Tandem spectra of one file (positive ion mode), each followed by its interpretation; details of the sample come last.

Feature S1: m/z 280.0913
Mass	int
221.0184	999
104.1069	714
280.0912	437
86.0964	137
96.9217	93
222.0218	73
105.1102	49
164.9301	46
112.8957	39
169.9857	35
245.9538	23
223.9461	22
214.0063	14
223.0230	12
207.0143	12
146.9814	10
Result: Best structure, with high confidence: Glycero-3-phosphocholine, C[N+](C)(C)CCOP(=O)([O-])OCC(O)CO (C8H20NO6P, [M+Na]+). Likely class: Glycerophospholipids. Confidence 0.96. Elutes at 0.3 min.
Possible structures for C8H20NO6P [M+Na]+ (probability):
0.96 Glycero-3-phosphocholine, C[N+](C)(C)CCOP(=O)([O-])OCC(O)CO
0.04 other
Fragment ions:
86.0964 C5H12N+ (C3H8NaO6P lost)
104.1069 C5H14NO+ choline
221.0184 C5H11NaO6P+ (*CCOP(=O)([O-])OCC(O)CO)
280.0912 C8H20NNaO6P+ precursor

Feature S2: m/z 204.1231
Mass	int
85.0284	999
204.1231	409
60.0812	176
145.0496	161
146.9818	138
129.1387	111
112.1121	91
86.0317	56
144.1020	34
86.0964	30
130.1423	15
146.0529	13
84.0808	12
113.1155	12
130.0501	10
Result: [M]+, C9H18NO4, CC(=O)OC(CC(=O)O)C[N+](C)(C)C, Acetylcarnitine [level 2] Lipid shorthand: CAR 2:0. No standard was run, so an isomer is possible. (Lipids and lipid-like molecules > Fatty Acyls). Elutes at 0.3 min.
Fragment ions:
60.0812 C3H10N+ protonated trimethylamine
85.0284 C4H5O2+ acylcarnitine marker
144.1020 C7H14NO2+ (C2H4O2 lost)
145.0496 C6H9O4+ (*CC(CC(=O)O)OC(C)=O)
204.1231 C9H18NO4+ precursor

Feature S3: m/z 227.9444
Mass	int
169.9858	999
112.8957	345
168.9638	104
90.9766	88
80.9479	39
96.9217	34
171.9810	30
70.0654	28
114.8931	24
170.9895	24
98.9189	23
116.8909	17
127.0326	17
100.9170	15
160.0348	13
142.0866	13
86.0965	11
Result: No annotation. Elutes at 0.3 min.

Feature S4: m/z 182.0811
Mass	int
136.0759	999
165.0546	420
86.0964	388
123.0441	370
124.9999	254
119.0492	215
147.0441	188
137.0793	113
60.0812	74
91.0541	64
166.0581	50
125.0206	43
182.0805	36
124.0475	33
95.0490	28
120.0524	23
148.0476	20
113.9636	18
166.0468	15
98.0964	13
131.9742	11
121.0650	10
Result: Level 3: C9H11NO3 | [M+H]+ | Tyrosine or isomer | C(=O)(O)C(N)Cc1ccc(O)cc1. Compound class: Organic acids and derivatives > Carboxylic acids and derivatives. Elutes at 0.4 min.
Fragment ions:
91.0541 C7H7+ (C2H5NO3 lost)
95.0490 C6H7O+ (C3H5NO2 lost)
119.0492 C8H7O+ (CH5NO2 lost)
121.0650 C8H9O+ (CH3NO2 lost)
123.0441 C7H7O2+ (C2H5NO lost)
136.0759 C8H10NO+ (CH2O2 lost)
147.0441 C9H7O2+ (H2O + NH3 lost)
165.0546 C9H9O3+ (NH3 lost)
182.0805 C9H12NO3+ precursor

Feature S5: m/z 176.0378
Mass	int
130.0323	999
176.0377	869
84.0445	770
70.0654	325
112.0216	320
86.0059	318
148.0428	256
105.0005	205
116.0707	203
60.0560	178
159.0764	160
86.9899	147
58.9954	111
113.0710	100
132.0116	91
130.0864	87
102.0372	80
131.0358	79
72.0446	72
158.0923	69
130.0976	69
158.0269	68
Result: Composition C6H10NO3S+; not identified further. Likely class: Carboxylic acids and derivatives. Confidence 0.99. Elutes at 0.4 min.
Fragment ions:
58.9954 C2H3S+ (C4H7NO3 lost)
70.0654 C4H8N+ (C2H2O3S lost)
72.0446 C3H6NO+ (C3H4O2S lost)
84.0445 C4H6NO+ (C2H4O2S lost)
86.0059 C3H4NS+ (C3H6O3 lost)
86.9899 C3H3OS+ (C3H7NO2 lost)
102.0372 C4H8NS+ (C2H2O3 lost)
105.0005 C3H5O2S+ (C3H5NO lost)
112.0216 C5H6NS+ (CH2O2 + H2O lost)
116.0707 C5H10NO2+ (COS lost)
130.0323 C5H8NOS+ (CH2O2 lost)
132.0116 C4H6NO2S+ (C2H4O lost)
148.0428 C5H10NO2S+ (CO lost)
158.0269 C6H8NO2S+ (H2O lost)
176.0377 C6H10NO3S+ precursor

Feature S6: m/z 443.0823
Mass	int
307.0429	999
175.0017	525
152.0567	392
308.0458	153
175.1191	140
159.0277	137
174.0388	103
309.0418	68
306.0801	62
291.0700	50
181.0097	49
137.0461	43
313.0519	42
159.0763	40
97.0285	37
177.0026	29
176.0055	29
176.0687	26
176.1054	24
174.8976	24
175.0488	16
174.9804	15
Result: Unassigned. Elutes at 0.5 min.

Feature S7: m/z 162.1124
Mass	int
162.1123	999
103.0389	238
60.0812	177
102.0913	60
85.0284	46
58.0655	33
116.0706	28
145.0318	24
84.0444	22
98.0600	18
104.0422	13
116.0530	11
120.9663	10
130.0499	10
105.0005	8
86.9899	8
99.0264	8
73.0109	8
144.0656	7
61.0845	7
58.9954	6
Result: Composition C7H16NO3+; not identified further. Confidence 1.00. Elutes at 0.5 min.
Fragment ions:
58.0655 C3H8N+ (C4H8O3 lost)
60.0812 C3H10N+ (C4H6O3 lost)
84.0444 C4H6NO+ (C3H10O2 lost)
85.0284 C4H5O2+ (C3H11NO lost)
98.0600 C5H8NO+ (C2H8O2 lost)
102.0913 C5H12NO+ (C2H4O2 lost)
103.0389 C4H7O3+ (C3H9N lost)
116.0706 C5H10NO2+ (C2H6O lost)
162.1123 C7H16NO3+ precursor

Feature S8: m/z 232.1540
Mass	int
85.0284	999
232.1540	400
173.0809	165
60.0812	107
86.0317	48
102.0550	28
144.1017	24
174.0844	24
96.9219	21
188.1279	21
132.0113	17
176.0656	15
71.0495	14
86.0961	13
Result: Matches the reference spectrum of CAR 4:0: C11H21NO4, ion [M+H]+. (acylcarnitine). Elutes at 0.5 min.
Fragment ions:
60.0812 C3H10N+ (C8H12O4 lost)
71.0495 C4H7O+ (C7H15NO3 lost)
85.0284 C4H5O2+ (C7H17NO2 lost)
144.1017 C7H14NO2+ (C4H8O2 lost)
173.0809 C8H13O4+ (C3H9N lost)
232.1540 C11H22NO4+ precursor

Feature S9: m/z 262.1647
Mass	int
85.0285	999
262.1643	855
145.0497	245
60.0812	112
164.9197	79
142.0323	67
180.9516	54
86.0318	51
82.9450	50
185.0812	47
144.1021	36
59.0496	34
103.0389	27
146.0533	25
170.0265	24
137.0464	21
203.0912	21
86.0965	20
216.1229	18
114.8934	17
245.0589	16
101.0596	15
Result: Lipid: CAR 5:0;O (C12H23NO5, [M+H]+). Only the carbons, unsaturation and extra oxygens of the chain are known. Elutes at 0.5 min.
Fragment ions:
60.0812 C3H10N+
85.0285 C4H5O2+ (C8H19NO3 lost)
145.0497 C6H9O4+ (C6H15NO lost)
185.0812 C9H13O4+ (C3H11NO lost)
262.1643 C12H24NO5+ precursor

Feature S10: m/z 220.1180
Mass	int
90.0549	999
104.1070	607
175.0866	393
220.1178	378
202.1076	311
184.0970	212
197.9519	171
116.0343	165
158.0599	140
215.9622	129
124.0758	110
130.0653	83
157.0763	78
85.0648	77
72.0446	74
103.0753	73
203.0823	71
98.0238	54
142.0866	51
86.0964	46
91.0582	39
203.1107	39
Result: Best structure, with high confidence: pantothenic acid, CC(C)(CO)C(O)C(=O)NCCC(=O)O (C9H17NO5, [M+H]+). Confidence 0.91. Elutes at 0.5 min.
Possible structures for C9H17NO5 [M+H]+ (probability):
0.91 pantothenic acid, CC(C)(CO)C(O)C(=O)NCCC(=O)O
0.09 other
Fragment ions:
72.0446 C3H6NO+ (C6H12O4 lost)
85.0648 C5H9O+ (C4H9NO4 lost)
86.0964 C5H12N+ (C4H6O5 lost)
90.0549 C3H8NO2+ (C6H10O3 lost)
98.0238 C4H4NO2+ (C5H14O3 lost)
103.0753 C5H11O2+ (*C(O)C(C)(C)CO)
104.1070 C5H14NO+ (C4H4O4 lost)
116.0343 C4H6NO3+ (*C(=O)NCCC(=O)O)
124.0758 C7H10NO+ (C2H8O4 lost)
130.0653 C9H8N+ (H10O5 lost)
142.0866 C7H12NO2+ (C2H6O3 lost)
184.0970 C9H14NO3+ (2 H2O lost)
202.1076 C9H16NO4+ (H2O lost)
220.1178 C9H18NO5+ precursor

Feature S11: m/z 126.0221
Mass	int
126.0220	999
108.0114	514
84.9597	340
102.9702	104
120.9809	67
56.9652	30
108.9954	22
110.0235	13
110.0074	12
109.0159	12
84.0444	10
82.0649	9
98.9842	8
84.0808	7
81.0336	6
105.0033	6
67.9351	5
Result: Best structure, with high confidence: Taurine, NCCS(=O)(=O)O (C2H7NO3S, [M+H]+). Likely class: Organic sulfonic acids and derivatives. Confidence 0.93. Elutes at 0.5 min.
Possible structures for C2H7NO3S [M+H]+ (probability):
0.93 Taurine, NCCS(=O)(=O)O
0.07 other
Fragment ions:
108.0114 C2H6NO2S+ (H2O lost)
108.9954 C2H5O3S+ (NH3 lost)
126.0220 C2H8NO3S+ precursor

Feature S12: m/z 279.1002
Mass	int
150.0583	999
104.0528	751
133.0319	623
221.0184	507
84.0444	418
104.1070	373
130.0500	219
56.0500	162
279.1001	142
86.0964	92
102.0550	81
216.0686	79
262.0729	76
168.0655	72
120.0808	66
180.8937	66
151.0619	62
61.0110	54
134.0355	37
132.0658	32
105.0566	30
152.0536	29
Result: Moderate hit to gamma-Glutamylmethionine, OC(=O)C(CCSC)NC(=O)CCC(N)C(=O)O; C10H18N2O5S as [M+H]+. The formula is firmer than the structure. Belongs to Carboxylic acids and derivatives. Elutes at 0.6 min.
Fragment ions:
56.0500 C3H6N+
61.0110 C2H5S+
84.0444 C4H6NO+ (C6H13NO4S lost)
102.0550 C4H8NO2+ (C6H11NO3S lost)
104.0528 C4H10NS+ (C6H9NO5 lost)
130.0500 C5H8NO3+ (C5H11NO2S lost)
133.0319 C5H9O2S+ (C5H10N2O3 lost)
150.0583 C5H12NO2S+ (C5H7NO3 lost)
168.0655 C8H10NO3+ (C2H9NO2S lost)
216.0686 C9H14NO3S+ (CH5NO2 lost)
262.0729 C10H16NO5S+ (NH3 lost)
279.1001 C10H19N2O5S+ precursor

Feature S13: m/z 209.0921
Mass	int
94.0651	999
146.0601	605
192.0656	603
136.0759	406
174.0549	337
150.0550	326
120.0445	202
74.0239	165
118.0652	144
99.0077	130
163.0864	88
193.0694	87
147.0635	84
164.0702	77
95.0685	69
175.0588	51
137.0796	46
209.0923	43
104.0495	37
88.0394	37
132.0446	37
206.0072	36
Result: C10H12N2O3, seen as [M+H]+. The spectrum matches Kynurenine, Nc1ccccc1C(=O)CC(N)C(=O)O (MSI level 2). Belongs to Organooxygen compounds. Elutes at 0.6 min.
Fragment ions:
74.0239 C2H4NO2+ (C8H9NO lost)
88.0394 C3H6NO2+ (C7H7NO lost)
94.0651 C6H8N+ (*c1ccccc1N)
99.0077 C4H3O3+ (C6H10N2 lost)
104.0495 C7H6N+ (C3H7NO3 lost)
118.0652 C8H8N+ (C2H5NO3 lost)
120.0445 C7H6NO+ (*C(=O)c1ccccc1N)
132.0446 C8H6NO+ (C2H7NO2 lost)
136.0759 C8H10NO+ (*CC(=O)c1ccccc1N)
146.0601 C9H8NO+ (CH5NO2 lost)
150.0550 C8H8NO2+ (C2H5NO lost)
163.0864 C9H11N2O+ (CH2O2 lost)
164.0702 C9H10NO2+ (CH3NO lost)
174.0549 C10H8NO2+ (H2O + NH3 lost)
192.0656 C10H10NO3+ (NH3 lost)
209.0923 C10H13N2O3+ precursor

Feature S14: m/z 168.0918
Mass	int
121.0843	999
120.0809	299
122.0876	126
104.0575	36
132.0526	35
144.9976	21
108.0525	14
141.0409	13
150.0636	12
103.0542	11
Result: No confident match or formula. Elutes at 0.6 min.

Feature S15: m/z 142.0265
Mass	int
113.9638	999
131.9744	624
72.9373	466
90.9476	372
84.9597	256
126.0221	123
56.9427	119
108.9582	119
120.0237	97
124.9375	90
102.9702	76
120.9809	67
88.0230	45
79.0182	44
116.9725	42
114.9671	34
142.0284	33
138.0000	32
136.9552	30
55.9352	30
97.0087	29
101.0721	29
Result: Not annotated. Elutes at 0.7 min.

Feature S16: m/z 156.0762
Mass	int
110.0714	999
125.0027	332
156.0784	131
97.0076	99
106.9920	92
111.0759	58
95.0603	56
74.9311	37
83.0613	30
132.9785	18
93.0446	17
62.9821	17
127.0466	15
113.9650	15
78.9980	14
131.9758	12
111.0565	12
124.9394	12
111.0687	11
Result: Best structure, with high confidence: histidine, NC(Cc1c[nH]cn1)C(=O)O (C6H9N3O2, [M+H]+). Likely class: Carboxylic acids and derivatives. Confidence 0.94. Elutes at 0.7 min.
Possible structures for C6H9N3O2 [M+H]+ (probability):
0.94 histidine, NC(Cc1c[nH]cn1)C(=O)O
0.06 other
Fragment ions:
95.0603 C5H7N2+ (CH3NO2 lost)
110.0714 C5H8N3+ histidine immonium
156.0784 C6H10N3O2+ precursor

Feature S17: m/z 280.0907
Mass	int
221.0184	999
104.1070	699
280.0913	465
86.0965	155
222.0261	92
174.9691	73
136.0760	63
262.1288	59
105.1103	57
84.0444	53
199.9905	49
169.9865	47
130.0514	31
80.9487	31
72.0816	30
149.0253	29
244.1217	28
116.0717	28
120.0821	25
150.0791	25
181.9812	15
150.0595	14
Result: Best structure, with high confidence: Glycero-3-phosphocholine, C[N+](C)(C)CCOP(=O)([O-])OCC(O)CO (C8H20NO6P, [M+Na]+). Likely class: Glycerophospholipids. Confidence 0.94. Elutes at 0.7 min.
Possible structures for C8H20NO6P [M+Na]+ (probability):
0.94 Glycero-3-phosphocholine, C[N+](C)(C)CCOP(=O)([O-])OCC(O)CO
0.06 other
Fragment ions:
84.0444 C4H6NO+ (C4H14NaO5P lost)
86.0965 C5H12N+ (C3H8NaO6P lost)
104.1070 C5H14NO+ choline
136.0760 C8H10NO+ (H10NaO5P lost)
221.0184 C5H11NaO6P+ (*CCOP(=O)([O-])OCC(O)CO)
280.0913 C8H20NNaO6P+ precursor

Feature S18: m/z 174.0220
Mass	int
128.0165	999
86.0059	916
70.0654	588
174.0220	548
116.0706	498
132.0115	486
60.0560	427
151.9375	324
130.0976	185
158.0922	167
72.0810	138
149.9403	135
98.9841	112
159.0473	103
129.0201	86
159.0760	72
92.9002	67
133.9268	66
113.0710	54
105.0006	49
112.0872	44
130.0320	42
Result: Composition C6H8NO3S+; not identified further. Confidence 0.95. Elutes at 0.9 min.
Possible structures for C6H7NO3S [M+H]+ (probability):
0.15 7-oxo-4-thia-1-azabicyclo[3.2.0]heptane-2-carboxylic acid, O=C(O)C1CSC2CC(=O)N21
0.15 CC(=O)C1=NC(C(=O)O)CS1 (in silico)
0.08 7-oxo-4-thia-1-azabicyclo[3.2.0]heptane-3-carboxylic acid, O=C(O)C1CN2C(=O)CC2S1
0.62 other
Fragment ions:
70.0654 C4H8N+ (C2O3S lost)
86.0059 C3H4NS+ (C3H4O3 lost)
105.0006 C3H5O2S+ (C3H3NO lost)
128.0165 C5H6NOS+ (CH2O2 lost)
130.0320 C5H8NOS+ (CO2 lost)
132.0115 C4H6NO2S+ (C2H2O lost)
174.0220 C6H8NO3S+ precursor

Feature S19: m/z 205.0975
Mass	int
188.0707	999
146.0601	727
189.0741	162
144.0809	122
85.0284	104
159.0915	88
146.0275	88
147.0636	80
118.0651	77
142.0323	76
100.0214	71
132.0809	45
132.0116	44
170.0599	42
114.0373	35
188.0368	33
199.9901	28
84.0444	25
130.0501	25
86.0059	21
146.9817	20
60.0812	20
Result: C11H12N2O2, [M+H]+: Tryptophan or an isomer (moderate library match). NC(Cc1c[nH]c2ccccc12)C(=O)O Alternative with the same formula: O=C(O)CNCc1c[nH]c2ccccc12. Class: Organoheterocyclic compounds / Indoles and derivatives. Elutes at 0.9 min.
Fragment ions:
118.0651 C8H8N+ (C3H5NO2 lost)
132.0809 C9H10N+ (C2H3NO2 lost)
144.0809 C10H10N+ (CH3NO2 lost)
146.0601 C9H8NO+ (C2H5NO lost)
159.0915 C10H11N2+ (CH2O2 lost)
170.0599 C11H8NO+ (H2O + NH3 lost)
188.0707 C11H10NO2+ (NH3 lost)

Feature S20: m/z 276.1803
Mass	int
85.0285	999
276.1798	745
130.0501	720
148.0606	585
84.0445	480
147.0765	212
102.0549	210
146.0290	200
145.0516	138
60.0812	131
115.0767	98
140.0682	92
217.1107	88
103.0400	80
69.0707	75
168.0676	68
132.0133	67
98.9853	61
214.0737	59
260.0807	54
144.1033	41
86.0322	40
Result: Level 3: CAR 6:0;O | C13H25NO5 | [M+H]+. Only the carbons, unsaturation and extra oxygens of the chain are known. Elutes at 0.9 min.
Fragment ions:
60.0812 C3H10N+
69.0707 C5H9+
84.0445 C4H6NO+ (C9H20O4 lost)
85.0285 C4H5O2+ (C9H21NO3 lost)
102.0549 C4H8NO2+ (C9H18O3 lost)
103.0400 C4H7O3+ (C9H19NO2 lost)
130.0501 C5H8NO3+ (C8H18O2 lost)
148.0606 C5H10NO4+ (C8H16O lost)
276.1798 C13H26NO5+ precursor

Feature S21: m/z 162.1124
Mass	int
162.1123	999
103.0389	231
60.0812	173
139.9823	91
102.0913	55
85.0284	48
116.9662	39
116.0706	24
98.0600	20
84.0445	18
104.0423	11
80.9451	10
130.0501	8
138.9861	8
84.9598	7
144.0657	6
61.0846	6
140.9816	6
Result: Composition C7H16NO3+; not identified further. Confidence 1.00. Elutes at 1.0 min.
Fragment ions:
60.0812 C3H10N+ (C4H6O3 lost)
84.0445 C4H6NO+ (C3H10O2 lost)
85.0284 C4H5O2+ (C3H11NO lost)
98.0600 C5H8NO+ (C2H8O2 lost)
102.0913 C5H12NO+ (C2H4O2 lost)
103.0389 C4H7O3+ (C3H9N lost)
116.0706 C5H10NO2+ (C2H6O lost)
162.1123 C7H16NO3+ precursor

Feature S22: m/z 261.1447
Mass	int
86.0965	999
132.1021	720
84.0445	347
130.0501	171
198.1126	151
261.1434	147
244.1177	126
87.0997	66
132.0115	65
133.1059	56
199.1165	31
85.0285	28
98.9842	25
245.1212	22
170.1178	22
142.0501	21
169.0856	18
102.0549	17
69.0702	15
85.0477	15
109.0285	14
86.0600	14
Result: Level 2: gamma-Glutamylleucine | C11H20N2O5 | [M+H]+ | CC(C)CC(N=C(O)CCC(N)C(=O)O)C(=O)O No standard was run, so an isomer is possible. Class: Carboxylic acids and derivatives. Elutes at 1.0 min.
Fragment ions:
84.0445 C4H6NO+ (C7H15NO4 lost)
86.0600 C4H8NO+ (C7H13NO4 lost)
86.0965 C5H12N+ (C6H9NO5 lost)
102.0549 C4H8NO2+ (C7H13NO3 lost)
130.0501 C5H8NO3+ (C6H13NO2 lost)
132.1021 C6H14NO2+ (C5H7NO3 lost)
142.0501 C6H8NO3+ (C5H13NO2 lost)
169.0856 C9H13O3+ (C2H8N2O2 lost)
170.1178 C9H16NO2+ (C2H5NO3 lost)
198.1126 C10H16NO3+ (CH5NO2 lost)
244.1177 C11H18NO5+ (NH3 lost)
261.1434 C11H21N2O5+ precursor

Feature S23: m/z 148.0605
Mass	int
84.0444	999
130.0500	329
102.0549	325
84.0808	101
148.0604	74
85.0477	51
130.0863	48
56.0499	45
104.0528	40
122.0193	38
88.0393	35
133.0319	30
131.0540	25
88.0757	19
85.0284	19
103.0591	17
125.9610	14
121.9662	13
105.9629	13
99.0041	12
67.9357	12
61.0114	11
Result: Level 2: glutamic acid | C5H9NO4 | [M+H]+ | NC(CCC(=O)O)C(=O)O. Class: Organic acids and derivatives > Carboxylic acids and derivatives. Elutes at 1.0 min.
Fragment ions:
56.0499 C3H6N+ (C2H4O4 lost)
84.0444 C4H6NO+ (CH2O2 + H2O lost)
85.0284 C4H5O2+ (CH5NO2 lost)
102.0549 C4H8NO2+ (CH2O2 lost)
130.0500 C5H8NO3+ (H2O lost)
148.0604 C5H10NO4+ precursor

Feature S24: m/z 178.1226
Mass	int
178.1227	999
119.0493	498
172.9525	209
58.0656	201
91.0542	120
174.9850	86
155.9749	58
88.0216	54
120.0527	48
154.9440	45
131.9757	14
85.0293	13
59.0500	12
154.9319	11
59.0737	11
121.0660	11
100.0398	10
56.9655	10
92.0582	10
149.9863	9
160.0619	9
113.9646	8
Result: Composition C11H16NO+; not identified further. Likely class: Benzene and substituted derivatives. Confidence 0.99. Elutes at 1.1 min.
Possible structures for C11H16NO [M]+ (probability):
0.28 (2-formylphenyl)methyl-trimethylazanium, C[N+](C)(C)Cc1ccccc1C=O
0.22 (3-formylphenyl)methyl-trimethylazanium, C[N+](C)(C)Cc1cccc(C=O)c1
0.10 trimethyl(phenacyl)azanium, C[N+](C)(C)CC(=O)c1ccccc1
0.40 other
Fragment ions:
58.0656 C3H8N+ (C8H8O lost)
91.0542 C7H7+ (C4H9NO lost)
119.0493 C8H7O+ (C3H9N lost)
178.1227 C11H16NO+ precursor

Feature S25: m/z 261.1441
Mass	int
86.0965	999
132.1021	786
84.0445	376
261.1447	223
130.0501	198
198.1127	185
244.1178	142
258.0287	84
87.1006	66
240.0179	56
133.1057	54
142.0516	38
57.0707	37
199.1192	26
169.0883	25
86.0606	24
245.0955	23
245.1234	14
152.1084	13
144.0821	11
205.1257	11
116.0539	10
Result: [M+H]+ of gamma-Glutamylleucine (C11H20N2O5); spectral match. OC(=O)C(CC(C)C)N=C(O)CCC(N)C(=O)O A positional isomer or stereoisomer could give the same spectrum. Class: Organic acids and derivatives > Carboxylic acids and derivatives. Elutes at 1.3 min.
Fragment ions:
84.0445 C4H6NO+ (C7H15NO4 lost)
86.0606 C4H8NO+ (C7H13NO4 lost)
86.0965 C5H12N+ (C6H9NO5 lost)
130.0501 C5H8NO3+ (C6H13NO2 lost)
132.1021 C6H14NO2+ (C5H7NO3 lost)
198.1127 C10H16NO3+ (CH5NO2 lost)
244.1178 C11H18NO5+ (NH3 lost)
261.1447 C11H21N2O5+ precursor

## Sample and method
Organism: Mus musculus
MS platform: Q-Exactive
Study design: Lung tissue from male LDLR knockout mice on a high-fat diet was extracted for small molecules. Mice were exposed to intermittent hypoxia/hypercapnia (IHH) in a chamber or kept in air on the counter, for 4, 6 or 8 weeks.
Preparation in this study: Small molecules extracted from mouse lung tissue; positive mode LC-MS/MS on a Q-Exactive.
Sample metadata: medium: high-fat diet; setting: On counter; genotype: LDLR knockout; method: positive mode LC-MS/MS, Q-Exactive; time: 4 weeks; latitude and longitude as deposited: 32.84 N, 117.26 W; material: lung tissue; treatment: air control
Study: Mouse Lung Tissue Extract
